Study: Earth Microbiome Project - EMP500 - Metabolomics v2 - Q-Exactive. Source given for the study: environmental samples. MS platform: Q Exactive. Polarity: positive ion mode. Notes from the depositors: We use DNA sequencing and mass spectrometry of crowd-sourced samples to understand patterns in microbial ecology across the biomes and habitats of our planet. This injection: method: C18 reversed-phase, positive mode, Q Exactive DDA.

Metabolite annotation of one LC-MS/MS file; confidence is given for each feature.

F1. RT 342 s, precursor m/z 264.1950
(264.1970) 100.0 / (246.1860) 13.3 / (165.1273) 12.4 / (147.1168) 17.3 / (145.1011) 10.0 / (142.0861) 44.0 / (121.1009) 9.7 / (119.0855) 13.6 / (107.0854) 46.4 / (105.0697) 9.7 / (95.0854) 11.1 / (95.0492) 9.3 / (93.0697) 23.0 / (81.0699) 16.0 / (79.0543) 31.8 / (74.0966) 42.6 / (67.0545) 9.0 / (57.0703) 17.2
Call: Composition C16H26NO2+; not identified further. Confidence 1.00.
Peak formulas, by exact mass: 264.1970 C16H26NO2+ precursor; 246.1860 C16H24NO+ (loss of H2O); 165.1273 C11H17O+ (loss of C5H9NO); 147.1168 C11H15+; 145.1011 C11H13+; 142.0861 C7H12NO2+; 121.1009 C9H13+; 119.0855 C9H11+; 107.0854 C8H11+; 105.0697 C8H9+; 95.0854 C7H11+; 95.0492 C6H7O+; 93.0697 C7H9+; 81.0699 C6H9+; 79.0543 C6H7+; 74.0966 C4H12N+; 67.0545 C5H7+; 57.0703 C4H9+

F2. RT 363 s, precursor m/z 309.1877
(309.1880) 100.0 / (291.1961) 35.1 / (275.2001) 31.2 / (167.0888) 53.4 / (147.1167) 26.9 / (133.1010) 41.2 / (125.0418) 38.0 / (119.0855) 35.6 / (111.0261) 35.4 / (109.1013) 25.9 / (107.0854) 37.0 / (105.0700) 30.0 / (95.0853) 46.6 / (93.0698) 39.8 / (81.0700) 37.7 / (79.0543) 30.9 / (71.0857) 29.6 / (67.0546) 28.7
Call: Ion formula probably C18H29O2S+. Confidence 0.63.
Peak formulas, by exact mass: 309.1880 C18H29O2S+ precursor; 275.2001 C18H27O2+ (loss of H2S); 167.0888 C10H15S+; 147.1167 C11H15+; 133.1010 C10H13+; 125.0418 C7H9S+; 119.0855 C9H11+; 111.0261 C6H7S+; 109.1013 C8H13+; 107.0854 C8H11+; 105.0700 C8H9+; 95.0853 C7H11+; 93.0698 C7H9+; 81.0700 C6H9+; 79.0543 C6H7+; 71.0857 C5H11+; 67.0546 C5H7+

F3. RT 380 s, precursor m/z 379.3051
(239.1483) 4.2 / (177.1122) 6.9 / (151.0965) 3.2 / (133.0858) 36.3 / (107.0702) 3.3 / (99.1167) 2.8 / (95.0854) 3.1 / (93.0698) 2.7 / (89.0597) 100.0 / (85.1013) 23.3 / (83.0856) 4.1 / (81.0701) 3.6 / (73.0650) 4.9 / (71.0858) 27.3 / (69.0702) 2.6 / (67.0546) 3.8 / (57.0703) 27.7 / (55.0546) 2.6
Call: Composition C20H43O6+; not identified further. Likely class: Organooxygen compounds. Confidence 1.00.
Peak formulas, by exact mass: 239.1483 C10H23O6+; 177.1122 C8H17O4+; 133.0858 C6H13O3+; 89.0597 C4H9O2+; 85.1013 C6H13+; 83.0856 C6H11+; 73.0650 C4H9O+; 71.0858 C5H11+; 57.0703 C4H9+

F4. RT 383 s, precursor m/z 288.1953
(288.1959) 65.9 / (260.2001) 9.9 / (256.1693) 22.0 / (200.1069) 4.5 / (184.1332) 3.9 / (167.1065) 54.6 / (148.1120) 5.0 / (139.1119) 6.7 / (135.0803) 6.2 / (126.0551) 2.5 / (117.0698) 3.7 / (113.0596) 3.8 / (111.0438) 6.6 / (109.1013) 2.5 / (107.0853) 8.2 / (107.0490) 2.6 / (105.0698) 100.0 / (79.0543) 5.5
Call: Composition C18H26NO2+; not identified further. Confidence 0.99.
Peak formulas, by exact mass: 288.1959 C18H26NO2+ precursor; 260.2001 C17H26NO+ (loss of CO); 256.1693 C17H22NO+ (loss of CH4O); 200.1069 C13H14NO+ (loss of C5H12O); 167.1065 C10H15O2+; 148.1120 C10H14N+; 139.1119 C9H15O+; 135.0803 C9H11O+; 111.0438 C6H7O2+; 107.0853 C8H11+; 105.0698 C8H9+; 79.0543 C6H7+

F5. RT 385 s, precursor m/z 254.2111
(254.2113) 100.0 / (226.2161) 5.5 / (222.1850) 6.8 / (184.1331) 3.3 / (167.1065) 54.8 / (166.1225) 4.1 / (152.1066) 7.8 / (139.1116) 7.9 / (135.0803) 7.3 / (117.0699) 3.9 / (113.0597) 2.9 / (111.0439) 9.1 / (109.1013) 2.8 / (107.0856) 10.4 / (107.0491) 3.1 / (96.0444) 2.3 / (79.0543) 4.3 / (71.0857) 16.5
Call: Composition C15H28NO2+; not identified further. Confidence 0.99.
Peak formulas, by exact mass: 254.2113 C15H28NO2+ precursor; 226.2161 C14H28NO+ (loss of CO); 222.1850 C14H24NO+ (loss of CH4O); 184.1331 C10H18NO2+ (loss of C5H10); 167.1065 C10H15O2+ (loss of C5H13N); 166.1225 C10H16NO+ (loss of C5H12O); 152.1066 C9H14NO+; 139.1116 C9H15O+; 135.0803 C9H11O+; 117.0699 C9H9+; 113.0597 C6H9O2+; 111.0439 C6H7O2+; 109.1013 C8H13+; 107.0856 C8H11+; 107.0491 C7H7O+; 96.0444 C5H6NO+; 79.0543 C6H7+; 71.0857 C5H11+

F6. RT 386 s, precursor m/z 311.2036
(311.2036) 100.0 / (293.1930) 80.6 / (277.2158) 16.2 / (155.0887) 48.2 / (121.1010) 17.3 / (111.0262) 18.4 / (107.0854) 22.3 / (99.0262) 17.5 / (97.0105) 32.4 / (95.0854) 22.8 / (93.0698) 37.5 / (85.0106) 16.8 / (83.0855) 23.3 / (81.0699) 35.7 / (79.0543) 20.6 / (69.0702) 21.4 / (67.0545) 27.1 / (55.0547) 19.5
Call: Ion formula probably C18H31O2S+. Confidence 0.61.
Peak formulas, by exact mass: 311.2036 C18H31O2S+ precursor; 293.1930 C18H29OS+ (loss of H2O); 277.2158 C18H29O2+ (loss of H2S); 155.0887 C9H15S+; 121.1010 C9H13+; 111.0262 C6H7S+; 107.0854 C8H11+; 99.0262 C5H7S+; 97.0105 C5H5S+; 95.0854 C7H11+; 93.0698 C7H9+; 85.0106 C4H5S+; 83.0855 C6H11+; 81.0699 C6H9+; 79.0543 C6H7+; 69.0702 C5H9+; 67.0545 C5H7+; 55.0547 C4H7+

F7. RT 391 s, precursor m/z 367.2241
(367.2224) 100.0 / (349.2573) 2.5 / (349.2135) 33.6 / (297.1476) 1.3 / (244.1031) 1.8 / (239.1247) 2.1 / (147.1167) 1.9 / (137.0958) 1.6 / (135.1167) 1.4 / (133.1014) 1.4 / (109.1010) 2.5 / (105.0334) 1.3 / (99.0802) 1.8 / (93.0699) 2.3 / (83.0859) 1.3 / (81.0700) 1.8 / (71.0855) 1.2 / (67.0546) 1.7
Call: Composition C22H32NaO3+; not identified further. This ion alone may not settle the call. Confidence 0.97.
Peak formulas, by exact mass: 367.2224 C22H32NaO3+ precursor; 349.2135 C22H30NaO2+ (loss of H2O); 147.1167 C11H15+; 137.0958 C9H13O+; 135.1167 C10H15+; 133.1014 C10H13+; 109.1010 C8H13+; 99.0802 C6H11O+; 93.0699 C7H9+; 81.0700 C6H9+; 67.0546 C5H7+

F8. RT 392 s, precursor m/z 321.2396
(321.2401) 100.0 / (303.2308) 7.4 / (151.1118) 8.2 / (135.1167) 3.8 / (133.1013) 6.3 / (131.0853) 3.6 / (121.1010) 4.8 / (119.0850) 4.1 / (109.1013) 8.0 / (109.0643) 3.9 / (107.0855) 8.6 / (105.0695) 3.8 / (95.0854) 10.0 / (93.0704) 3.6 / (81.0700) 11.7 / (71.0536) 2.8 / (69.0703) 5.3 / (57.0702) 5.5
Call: Composition C18H34NaO3+; not identified further. This ion alone may not settle the call. Confidence 0.95.
Peak formulas, by exact mass: 321.2401 C18H34NaO3+ precursor; 151.1118 C10H15O+; 135.1167 C10H15+; 133.1013 C10H13+; 131.0853 C10H11+; 121.1010 C9H13+; 119.0850 C9H11+; 109.1013 C8H13+; 109.0643 C7H9O+; 107.0855 C8H11+; 105.0695 C8H9+; 95.0854 C7H11+; 93.0704 C7H9+; 81.0700 C6H9+; 69.0703 C5H9+; 57.0702 C4H9+

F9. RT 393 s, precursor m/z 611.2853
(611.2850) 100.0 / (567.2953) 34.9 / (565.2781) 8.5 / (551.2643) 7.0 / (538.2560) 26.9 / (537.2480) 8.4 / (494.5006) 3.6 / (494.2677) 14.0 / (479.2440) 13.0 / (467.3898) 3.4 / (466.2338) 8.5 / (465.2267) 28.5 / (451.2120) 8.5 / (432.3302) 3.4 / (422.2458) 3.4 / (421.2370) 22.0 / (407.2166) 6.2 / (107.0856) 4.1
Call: C35H39N4O6+; most likely C35H38N4O6 as [M+H]+. No structure assigned. Likely class: Tetrapyrroles and derivatives. Confidence 0.95.
Candidates for C35H38N4O6 [M+H]+, with the chance of each: CCC1=C(C)C2=NC1=CC1=NC(=C(CC(=O)OC)C3=NC(=CC4=NC(=C2)C(CC)=C4C)C(C)C3CCC(=O)O)C(C(=O)O)=C1C (in silico), p=6%; CCC1c2cc3[nH]c4c(c3C)C(=O)C(C(=O)O)c4c3nc(cc4[nH]c(cc(n2)C1C)c(C(C)=O)c4C)C(C)C3CCC(=O)OC, p=6%; not listed, p=88%
Peak formulas, by exact mass: 611.2850 C35H39N4O6+ precursor; 567.2953 C34H39N4O4+ (loss of CO2); 551.2643 C33H35N4O4+ (loss of C2H4O2); 538.2560 C32H34N4O4+•; 537.2480 C32H33N4O4+ (loss of C3H6O2); 494.2677 C33H36NO3+; 479.2440 C30H31N4O2+; 466.2338 C26H32N3O5+; 407.2166 C21H31N2O6+; 107.0856 C8H11+

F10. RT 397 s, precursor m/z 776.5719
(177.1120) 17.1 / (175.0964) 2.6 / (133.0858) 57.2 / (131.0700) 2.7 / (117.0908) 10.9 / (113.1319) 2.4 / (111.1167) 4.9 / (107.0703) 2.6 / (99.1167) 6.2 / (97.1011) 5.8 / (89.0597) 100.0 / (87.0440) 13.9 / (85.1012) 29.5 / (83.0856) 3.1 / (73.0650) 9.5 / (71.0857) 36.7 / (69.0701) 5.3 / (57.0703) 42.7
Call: C38H82NO14+; most likely C38H78O14 as [M+NH4]+. No structure assigned. Confidence 0.93.
Candidates for C38H78O14 [M+NH4]+, with the chance of each: CCCCCCCCCCCCOCCOCCOCCOCCOCCOCCOCCOCCOCCOCCOCCOCCOCCO, p=47%; not listed, p=53%
Peak formulas, by exact mass: 177.1120 C8H17O4+; 133.0858 C6H13O3+; 117.0908 C6H13O2+; 111.1167 C8H15+; 99.1167 C7H15+; 97.1011 C7H13+; 89.0597 C4H9O2+; 87.0440 C4H7O2+; 85.1012 C6H13+; 73.0650 C4H9O+; 71.0857 C5H11+; 69.0701 C5H9+; 57.0703 C4H9+

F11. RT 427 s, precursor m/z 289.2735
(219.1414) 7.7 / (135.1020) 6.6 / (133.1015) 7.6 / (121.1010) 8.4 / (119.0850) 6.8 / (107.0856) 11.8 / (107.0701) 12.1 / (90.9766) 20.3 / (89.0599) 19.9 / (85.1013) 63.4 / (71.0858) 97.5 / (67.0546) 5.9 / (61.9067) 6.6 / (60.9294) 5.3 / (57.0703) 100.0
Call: C17H37O3+; most likely C17H36O3 as [M+H]+. No structure assigned. Likely class: Organooxygen compounds. Confidence 0.95.
Candidates for C17H36O3 [M+H]+, with the chance of each: 2-(2-tridecoxyethoxy)ethanol, CCCCCCCCCCCCCOCCOCCO, p=27%; not listed, p=73%
Peak formulas, by exact mass: 135.1020 C6H15O3+; 121.1010 C9H13+; 107.0856 C8H11+; 107.0701 C4H11O3+; 85.1013 C6H13+; 71.0858 C5H11+; 67.0546 C5H7+; 57.0703 C4H9+

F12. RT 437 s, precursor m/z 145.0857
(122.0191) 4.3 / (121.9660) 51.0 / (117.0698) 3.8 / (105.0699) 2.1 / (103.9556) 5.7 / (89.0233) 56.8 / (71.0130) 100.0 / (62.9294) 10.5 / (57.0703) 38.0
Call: C7H13O3+; most likely C7H12O3 as [M+H]+. No structure assigned. Confidence 0.99.
Candidates for C7H12O3 [M+H]+, with the chance of each: butyl 3-oxopropanoate, CCCCOC(=O)CC=O, p=42%; not listed, p=58%
Peak formulas, by exact mass: 89.0233 C3H5O3+ (loss of C4H8); 71.0130 C3H3O2+ (loss of C4H10O); 57.0703 C4H9+ (loss of C3H4O3)
